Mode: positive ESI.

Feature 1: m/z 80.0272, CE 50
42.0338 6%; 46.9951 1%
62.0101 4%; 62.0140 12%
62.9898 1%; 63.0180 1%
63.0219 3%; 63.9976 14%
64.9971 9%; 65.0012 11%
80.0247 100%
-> No confident match or formula. It comes off at 96 s.

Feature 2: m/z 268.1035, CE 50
63.9062 12%; 136.0615 100% = C5H6N5+
161.0518 12%; 223.1531 13%
243.7690 12%
-> Composition C10H14N5O4+; not identified further. It comes off at 157 s.
Possible structures for C10H13N5O4 [M+H]+ (probability): 2-(hydroxymethyl)-5-(2-imino-1H-purin-9-yl)oxolane-3,4-diol, N=c1nc2c(c[nH]1)ncn2C1OC(CO)C(O)C1O, p=0.15 | Adenosine, Nc1ncnc2c1ncn2C1OC(CO)C(O)C1O, p=0.06 | 2-(6-aminopurin-9-yl)oxane-3,4,5-triol, Nc1ncnc2c1ncn2C1OCC(O)C(O)C1O, p=0.04 | other, p=0.75

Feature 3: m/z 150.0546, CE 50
41.0385 1%; 53.0385 7% = C4H5+ loss of C4H3NO2
65.0385 4% = C5H5+ loss of C3H3NO2; 67.0542 23% = C5H7+ loss of C3HNO2
79.0543 2%; 93.0573 1%
94.0650 50% = C6H8N+ loss of C2O2; 95.0491 1%
106.0650 13% = C7H8N+ loss of CO2; 122.0599 28% = C7H8NO+ loss of CO
150.0548 100% = precursor
-> Composition C8H8NO2+; not identified further. Class: Pyridines and derivatives. It comes off at 113 s.

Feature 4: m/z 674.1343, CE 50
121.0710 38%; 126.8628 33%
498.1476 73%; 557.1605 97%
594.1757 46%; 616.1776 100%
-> Unassigned. It comes off at 109 s.

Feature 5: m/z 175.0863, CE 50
61.9841 32%; 111.8578 29%
130.0655 92% = C9H8N+ loss of CH3NO; 132.0445 100% = C8H6NO+ loss of C2H5N
158.0601 73% = C10H8NO+ loss of NH3
-> C10H11N2O+; most likely C10H10N2O as [M+H]+. No structure assigned. It comes off at 95 s.
Possible structures for C10H10N2O [M+H]+ (probability): indole-3-acetamide, NC(=O)Cc1c[nH]c2ccccc12, p=0.34 | other, p=0.66

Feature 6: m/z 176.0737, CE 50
44.9793 6% = CHS+; 53.0386 8% = C4H5+
55.0541 41% = C4H7+; 58.9949 42% = C2H3S+
71.0727 6%; 72.0807 94% = C4H10N+
74.0059 17% = C2H4NS+; 86.9897 25% = C3H3OS+ loss of C4H11NO
87.0262 100% = C4H7S+ loss of C3H7NO2; 105.0006 15% = C3H5O2S+ loss of C4H9N
113.0420 9% = C6H9S+ loss of CH5NO2; 130.0685 17% = C6H12NS+ loss of CH2O2
159.0476 30% = C7H11O2S+ loss of NH3; 176.0739 13% = precursor
-> C7H14NO2S+; most likely C7H13NO2S as [M+H]+. No structure assigned. Class: Carboxylic acids and derivatives. It comes off at 120 s.
Possible structures for C7H13NO2S [M+H]+ (probability): 2-propyl-1,3-thiazolidine-4-carboxylic acid, CCCC1NC(C(=O)O)CS1, p=0.42 | 2-propan-2-yl-1,3-thiazolidine-4-carboxylic acid, CC(C)C1NC(C(=O)O)CS1, p=0.15 | other, p=0.43

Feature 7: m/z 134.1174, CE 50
86.0963 100% = C5H12N+ loss of CH4O2; 116.1070 4% = C6H14NO+ loss of H2O
134.1175 63% = precursor
-> Composition C6H16NO2+; not identified further. Class: Organonitrogen compounds. It comes off at 165 s.

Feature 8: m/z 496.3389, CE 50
57.0699 3%; 60.0806 16% = C3H10N+
71.0732 3%; 86.0964 53% = C5H12N+
89.0598 4%; 98.9846 4% = H4O4P+
104.1069 74% = C5H14NO+; 124.9998 33% = C2H6O4P+
184.0732 100% = C5H15NO4P+; 202.0770 3%
433.2536 3%; 469.9069 3%
478.3320 6%
-> [M+H]+ of LPC 16:0, C24H50NO7P (rule-based lipid annotation). The spectrum gives chain length, not branching or attachment site. It comes off at 95 s.

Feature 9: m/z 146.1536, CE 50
44.0495 40% = C2H6N+; 57.0698 16% = C4H9+ loss of C4H11NO
72.0810 21% = C4H10N+ loss of C4H10O; 86.0962 100% = C5H12N+ loss of C3H8O
128.1440 16% = C8H18N+ loss of H2O; 146.1536 75% = precursor
-> C8H20NO+; most likely C8H19NO as [M+H]+. No structure assigned. Class: Organonitrogen compounds. It comes off at 99 s.
Possible structures for C8H19NO [M+H]+ (probability): N,N-dibutylhydroxylamine, CCCCN(O)CCCC, p=0.07 | 4-(butylamino)butan-2-ol, CCCCNCCC(C)O, p=0.06 | other, p=0.87

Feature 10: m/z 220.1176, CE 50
57.0699 11% = C4H9+; 59.0493 12% = C3H7O+
70.0288 14% = C3H4NO+; 72.0445 20% = C3H6NO+
85.0647 17% = C5H9O+; 90.0548 100% = C3H8NO2+
98.0239 18% = C4H4NO2+; 103.0754 10% = C5H11O2+ (piece *C(O)C(C)(C)CO)
116.0342 13% = C4H6NO3+ (piece *C(=O)NCCC(=O)O); 124.0758 25% = C7H10NO+ loss of C2H8O4
142.0865 11% = C7H12NO2+ loss of C2H6O3; 184.0969 25% = C9H14NO3+ loss of 2 H2O
202.1071 22% = C9H16NO4+ loss of H2O; 220.1185 14% = precursor
-> Putatively pantothenic acid (C9H17NO5, [M+H]+): O=C(O)CCNC(=O)C(O)C(C)(C)CO. Class: Organic oxygen compounds > Organooxygen compounds. It comes off at 104 s.

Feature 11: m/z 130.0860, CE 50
57.0698 30% = C4H9+ loss of C2H3NO2; 70.0651 100% = C4H8N+ loss of C2H4O2
74.0964 14% = C4H12N+ loss of C2O2; 84.0808 13% = C5H10N+ loss of CH2O2
130.0864 24% = precursor
-> C6H12NO2+; most likely C6H11NO2 as [M+H]+. No structure assigned. It comes off at 129 s.
Possible structures for C6H11NO2 [M+H]+ (probability): O=C(O)CC1CCCN1, p=0.05 | Methyl D-prolinate, COC(=O)C1CCCN1, p=0.05 | other, p=0.90

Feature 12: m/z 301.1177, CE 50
182.0966 6% = C13H12N+; 199.1237 9% = C13H15N2+
211.0860 10% = C13H11N2O+ loss of C3H6O3; 212.0952 8%
213.1020 8% = C13H13N2O+ loss of C3H4O3; 225.0670 9%
226.0739 9%; 227.0815 7% = C13H11N2O2+ loss of C3H6O2
227.1179 26% = C14H15N2O+ loss of C2H2O3; 240.0900 14% = C14H12N2O2+•
241.0970 25% = C14H13N2O2+ loss of C2H4O2; 255.1128 100% = C15H15N2O2+ loss of CH2O2
283.1074 17% = C16H15N2O3+ loss of H2O; 301.1187 6% = precursor
-> Composition C16H17N2O4+; not identified further. It comes off at 95 s.

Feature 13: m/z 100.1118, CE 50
44.9174 18%; 55.0543 25% = C4H7+ loss of C2H7N
83.0855 63% = C6H11+ loss of NH3; 87.9912 18%
94.9697 20%; 100.1118 100% = precursor
-> Composition C6H14N+; not identified further. Class: Organonitrogen compounds. It comes off at 173 s.

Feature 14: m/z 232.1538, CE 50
60.0807 8% = C3H10N+; 85.0283 100% = C4H5O2+
173.0805 9% = C8H13O4+ loss of C3H9N; 232.1542 16% = precursor
-> Fragments are those of a acylcarnitine. Mass fits CAR 4:0, C11H21NO4, as [M+H]+. It comes off at 144 s.

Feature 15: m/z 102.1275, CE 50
46.0652 4% = C2H8N+ loss of C4H8; 58.0652 9% = C3H8N+ loss of C3H8
72.0809 5% = C4H10N+ loss of C2H6; 74.0965 15% = C4H12N+ loss of C2H4
81.8697 3%; 102.1276 100% = precursor
-> Composition C6H16N+; not identified further. Class: Organonitrogen compounds. It comes off at 106 s.

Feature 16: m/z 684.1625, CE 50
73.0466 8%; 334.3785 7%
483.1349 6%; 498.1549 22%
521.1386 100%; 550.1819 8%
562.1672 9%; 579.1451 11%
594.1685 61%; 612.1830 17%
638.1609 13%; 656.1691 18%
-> Unknown. It comes off at 107 s.

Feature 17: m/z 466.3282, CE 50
60.0806 41% = C3H10N+; 62.8889 27%
86.0967 100% = C5H12N+; 94.9565 28%
104.1071 80% = C5H14NO+; 109.9861 27%
124.9999 77% = C2H6O4P+; 184.0737 53% = C5H15NO4P+
398.8639 36%; 466.3274 61% = precursor
-> [M+H]+ of LPC O-15:1, C23H48NO6P. It comes off at 96 s.

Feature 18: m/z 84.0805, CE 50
41.0386 15% = C3H5+ loss of C2H5N; 42.0338 100% = C2H4N+ loss of C3H6
54.9499 17%
-> Composition C5H10N+; not identified further. May be an in-source fragment. It comes off at 109 s.

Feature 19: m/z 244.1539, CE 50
58.8951 19%; 72.0445 30% = C3H6NO+
85.0284 55% = C4H5O2+; 100.0756 100% = C5H10NO+
107.8562 19%
-> Composition C12H22NO4+; not identified further. It comes off at 132 s.

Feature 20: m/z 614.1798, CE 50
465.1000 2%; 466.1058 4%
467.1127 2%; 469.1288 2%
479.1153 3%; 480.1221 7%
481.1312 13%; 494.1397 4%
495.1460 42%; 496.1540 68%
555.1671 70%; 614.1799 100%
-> Not annotated. It comes off at 124 s.

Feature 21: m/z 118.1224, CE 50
44.0494 14% = C2H6N+ loss of C4H10O; 45.0334 6% = C2H5O+ loss of C4H11N
46.0650 2%; 55.0543 1%
58.0651 2%; 59.0728 2%
72.0807 25% = C4H10N+ loss of C2H6O; 74.0964 8% = C4H12N+ loss of C2H4O
86.0348 1%; 86.0963 1%
100.1119 36% = C6H14N+ loss of H2O; 118.1225 100% = precursor
-> C6H15NO, seen as [M+H]+. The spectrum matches N,N-Diethylethanolamine, CCN(CC)CCO (MSI level 2). Isomers are not excluded. Class: Organic nitrogen compounds / Organonitrogen compounds. It comes off at 154 s.

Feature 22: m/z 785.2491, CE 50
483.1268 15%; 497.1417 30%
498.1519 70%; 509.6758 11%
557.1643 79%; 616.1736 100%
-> Not annotated. It comes off at 135 s.

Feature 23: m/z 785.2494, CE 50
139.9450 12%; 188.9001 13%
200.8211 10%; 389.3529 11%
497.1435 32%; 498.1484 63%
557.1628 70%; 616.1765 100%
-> Unknown. It comes off at 140 s.

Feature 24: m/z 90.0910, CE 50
40.9909 8%; 44.0494 100% = C2H6N+ loss of C2H6O
44.9612 7%; 47.9849 8%
72.0809 38% = C4H10N+ loss of H2O; 90.0914 25% = precursor
-> C4H12NO+; most likely C4H11NO as [M+H]+. No structure assigned. Class: Organonitrogen compounds. It comes off at 150 s.
Possible structures for C4H11NO [M+H]+ (probability): 2-(ethylamino)ethanol, CCNCCO, p=0.27 | Dimethylethanolamine, CN(C)CCO, p=0.25 | 3-(methylamino)propan-1-ol, CNCCCO, p=0.05 | other, p=0.43

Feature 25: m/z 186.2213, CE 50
48.9189 27%; 57.0699 100% = C4H9+
59.0198 23%; 71.0856 33% = C5H11+
101.8872 22%; 130.0661 29%
186.2231 30% = precursor
-> Composition C12H28N+; not identified further. Class: Organonitrogen compounds. It comes off at 94 s.

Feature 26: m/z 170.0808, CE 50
124.0755 7% = C7H10NO+ loss of CH2O2; 134.0599 67% = C8H8NO+ loss of 2 H2O
152.0705 100% = C8H10NO2+ loss of H2O; 170.0810 23% = precursor
-> Level 2: pyridoxine | C8H11NO3 | [M+H]+ | Cc1ncc(CO)c(CO)c1O. Class: Organoheterocyclic compounds > Pyridines and derivatives. It comes off at 134 s.

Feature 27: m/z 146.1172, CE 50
44.0494 30% = C2H6N+; 56.0735 6%
62.9728 7%; 72.0809 8% = C4H10N+ loss of C3H6O2
86.0962 100% = C5H12N+ loss of C2H4O2; 128.1432 13%
144.0636 6%
-> Composition C7H16NO2+; not identified further. Class: Carboxylic acids and derivatives. It comes off at 99 s.

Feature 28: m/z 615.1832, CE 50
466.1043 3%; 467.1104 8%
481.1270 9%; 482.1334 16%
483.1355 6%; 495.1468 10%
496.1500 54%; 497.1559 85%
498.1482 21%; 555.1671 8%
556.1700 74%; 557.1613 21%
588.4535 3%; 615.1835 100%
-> Not annotated. It comes off at 125 s.

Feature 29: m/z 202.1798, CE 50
57.0697 8% = C4H9+; 62.0600 54% = C2H8NO+
81.0700 3% = C6H9+; 84.0807 6% = C5H10N+ tetrahydropyridinium (piperidine type)
85.0646 15% = C5H9O+; 102.0913 100% = C5H12NO+
119.1189 3%; 123.1173 4% = C9H15+ loss of C2H9NO2
131.9228 3%; 202.1799 100% = precursor
-> Neutral formula C11H23NO2 ([M+H]+); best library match 4-Hydroxy-1-(2-hydroxyethyl)-2,2,6,6-tetramethylpiperidine, SMILES CC1(C)CC(O)CC(C)(C)N1CCO. It comes off at 180 s.

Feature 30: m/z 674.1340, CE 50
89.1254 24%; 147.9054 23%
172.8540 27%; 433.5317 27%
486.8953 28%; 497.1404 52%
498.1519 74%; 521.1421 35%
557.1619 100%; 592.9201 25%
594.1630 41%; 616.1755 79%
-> Not annotated. It comes off at 130 s.

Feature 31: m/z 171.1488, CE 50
46.0651 83% = C2H8N+; 55.0543 34% = C4H7+
72.0441 100% = C3H6NO+ loss of C6H13N; 82.0494 21%
89.0710 48% = C3H9N2O+ loss of C6H10; 147.1906 21%
171.1500 67% = precursor
-> 3-Cyclohexyl-1,1-dimethylurea, CN(C)C(=O)NC1CCCCC1; C9H18N2O, [M+H]+. No standard was run. Class: Organic carbonic acids and derivatives. It comes off at 106 s.
Possible structures for C9H18N2O [M+H]+ (probability): 3-Cyclohexyl-1,1-dimethylurea, CN(C)C(=O)NC1CCCCC1, p=0.90 | other, p=0.10

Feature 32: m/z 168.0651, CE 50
67.0542 6% = C5H7+; 94.0650 15% = C6H8N+ loss of C2H2O3
106.0650 3%; 122.0600 12% = C7H8NO+ loss of CH2O2
150.0548 100% = C8H8NO2+ loss of H2O; 168.0653 18% = precursor
-> C8H10NO3+; most likely C8H9NO3 as [M+H]+. No structure assigned. Class: Pyridines and derivatives. It comes off at 111 s.
Possible structures for C8H9NO3 [M+H]+ (probability): Pyridoxal, Cc1ncc(CO)c(C=O)c1O, p=0.15 | other, p=0.85

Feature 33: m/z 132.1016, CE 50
44.0494 9% = C2H6N+ loss of C4H8O2; 58.0654 6% = C3H8N+ loss of C3H6O2
59.0731 11%; 86.0962 100% = C5H12N+ loss of CH2O2
91.9360 6%; 117.8881 7%
117.8998 7%; 132.1019 42% = precursor
-> C6H14NO2+; most likely C6H13NO2 as [M+H]+. No structure assigned. Class: Carboxylic acids and derivatives. It comes off at 102 s.
Possible structures for C6H13NO2 [M+H]+ (probability): Leucine, CC(C)CC(N)C(=O)O, p=0.11 | Norleucine, CCCCC(N)C(=O)O, p=0.03 | other, p=0.86

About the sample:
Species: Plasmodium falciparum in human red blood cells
Acquired on: Thermo Orbitrap Exploris 240
This injection: time: 8 h; health: infected; dose: 41 µM; material: red blood cells; strain: PfD7-GFP; chromatography: HILIC; Atlantis Premier BEH Z-HILIC (100 x 2.1mm, 1.7um)
Study: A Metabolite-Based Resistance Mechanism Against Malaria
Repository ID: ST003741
